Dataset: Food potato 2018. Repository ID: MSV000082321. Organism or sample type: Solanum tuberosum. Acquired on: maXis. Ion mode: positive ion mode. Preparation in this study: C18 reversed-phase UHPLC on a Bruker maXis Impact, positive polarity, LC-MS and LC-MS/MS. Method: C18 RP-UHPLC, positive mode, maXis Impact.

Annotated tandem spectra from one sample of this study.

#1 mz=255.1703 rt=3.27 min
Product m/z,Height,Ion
121.0754,24.33,C7H9N2+
122.0832,53.42,
123.0907,29.08,C7H11N2+
135.0904,24.61,
148.0987,61.43,
149.1051,22.53,
164.1307,30.05,
165.1381,100.00,C10H17N2+ loss of C3H6O3
177.1378,80.08,C11H17N2+ loss of C2H6O3
191.1535,50.34,C12H19N2+ loss of CH2O2 + H2O
213.1237,23.00,C10H17N2O3+ loss of C3H6
219.1480,84.42,C13H19N2O+ loss of 2 H2O
237.1597,33.54,C13H21N2O2+ loss of H2O
255.1693,60.25,C13H23N2O3+ precursor
Call: Ion C13H23N2O3+, likely [M+H]+ of C13H22N2O3; structure open.

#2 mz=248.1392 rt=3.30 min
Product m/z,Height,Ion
121.0750,9.09,C7H9N2+
133.0735,9.38,
146.0714,30.10,C8H8N3+
147.0785,100.00,
148.0854,43.63,C8H10N3+
160.0858,27.83,C9H10N3+ loss of C4H8O2
172.0860,5.36,C10H10N3+ loss of C3H8O2
175.1218,5.45,C11H15N2+ loss of C2H3NO2
187.1118,5.45,
188.1164,6.40,C11H14N3+ loss of C2H4O2
191.1523,4.83,
202.1336,71.24,C12H16N3+ loss of CH2O2
203.1349,8.00,
248.1403,22.90,C13H18N3O2+ precursor
Call: Tentative composition C13H18N3O2+.

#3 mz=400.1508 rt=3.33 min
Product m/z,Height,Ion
118.0644,8.67,C8H8N+
130.0636,44.12,C9H8N+
144.0799,29.37,C10H10N+
146.0599,52.98,C9H8NO+
178.0489,8.95,C9H8NO3+
188.0701,100.00,C11H10NO2+
189.0727,15.34,
267.1125,15.22,C16H15N2O2+
295.1089,12.15,C17H15N2O3+
297.1246,14.72,C17H17N2O3+
322.1252,8.11,C16H20NO6+ loss of C4H2N2
323.1023,30.00,C18H15N2O4+ loss of C2H7NO2
347.1034,10.65,C20H15N2O4+ loss of 2 H2O + NH3
398.2057,8.53,
Call: Ion C20H22N3O6+, likely [M+H]+ of C20H21N3O6; structure open. Likely class: Carboxylic acids and derivatives.

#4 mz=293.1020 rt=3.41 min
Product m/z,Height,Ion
119.0487,29.35,C8H7O+
144.0799,6.00,
147.0432,100.00,C9H7O2+
148.0438,4.92,
160.0733,4.62,
161.1116,5.16,
162.0888,5.46,
162.1133,6.42,
203.1141,4.56,
246.0775,4.86,
273.1592,16.15,
274.0682,8.22,
291.1509,5.46,
Call: Composition C15H17O6+; not identified further. Likely class: Cinnamic acids and derivatives.

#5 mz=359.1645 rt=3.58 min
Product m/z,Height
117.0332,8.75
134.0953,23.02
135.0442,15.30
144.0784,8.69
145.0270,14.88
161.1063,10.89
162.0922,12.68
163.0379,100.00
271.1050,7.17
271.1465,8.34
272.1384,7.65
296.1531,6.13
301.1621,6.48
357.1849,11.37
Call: No confident match or formula.

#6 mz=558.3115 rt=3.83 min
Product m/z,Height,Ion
85.0280,16.97,C4H5O2+
97.0280,10.90,C5H5O2+
109.0263,6.53,C6H5O2+
127.0386,15.58,C6H7O3+
143.1079,5.77,
145.0487,40.19,C6H9O4+
147.0447,6.83,C9H7O2+
163.0592,13.28,C6H11O5+
163.1485,50.05,C12H19+
164.1522,7.85,
181.1585,72.85,C12H21O+
182.1612,10.52,
199.1695,100.00,C12H23O2+
200.1701,12.60,
Call: Ion C24H48NO13+, likely [M+NH4]+ of C24H44O13; structure open.

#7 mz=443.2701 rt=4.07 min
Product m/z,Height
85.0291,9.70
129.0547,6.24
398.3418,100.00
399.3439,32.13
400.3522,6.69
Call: Not annotated.

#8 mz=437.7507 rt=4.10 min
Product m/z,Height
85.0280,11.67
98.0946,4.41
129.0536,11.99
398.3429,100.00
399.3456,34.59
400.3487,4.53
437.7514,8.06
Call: Unknown.

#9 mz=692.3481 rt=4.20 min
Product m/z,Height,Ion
159.1164,23.08,C12H15+
161.0955,32.30,C11H13O+
187.1111,24.57,C13H15O+
205.1212,26.27,C13H17O2+
233.1534,94.38,C15H21O2+
234.1571,21.98,
241.1593,21.03,C17H21O+
269.1884,26.86,C19H25O+
279.1757,22.09,
287.2005,58.84,C19H27O2+
297.1836,100.00,C20H25O2+
315.1943,76.32,C20H27O3+
316.2004,23.79,
365.1051,60.79,C14H21O11+
Call: Ion C32H54NO15+, likely [M+NH4]+ of C32H50O15; structure open.

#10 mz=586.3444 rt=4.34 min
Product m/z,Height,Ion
85.0287,19.08,C4H5O2+
97.0283,8.72,C5H5O2+
127.0382,24.65,C6H7O3+
139.1106,6.35,C9H15O+
145.0486,46.88,C6H9O4+
153.1256,7.53,C10H17O+
163.0589,13.68,C6H11O5+
191.1787,38.11,C14H23+
192.1835,7.81,
209.1897,62.70,C14H25O+
210.1924,11.47,
227.2002,100.00,C14H27O2+
228.2047,12.18,
365.1090,6.77,
Call: Ion C26H52NO13+, likely [M+NH4]+ of C26H48O13; structure open.

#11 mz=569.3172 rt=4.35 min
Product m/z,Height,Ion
85.0285,15.42,C4H5O2+
97.0297,6.77,
127.0378,24.83,C6H7O3+
135.1160,12.54,C10H15+
139.1110,9.59,C9H15O+
145.0496,25.46,C6H9O4+
153.1263,8.15,C10H17O+
157.1206,6.46,C9H17O2+
163.0589,15.73,C6H11O5+
191.1786,34.11,C14H23+
209.1898,59.67,C14H25O+
210.1917,15.93,
227.1998,100.00,C14H27O2+
228.2031,16.11,
Call: Composition C26H49O13+; not identified further.
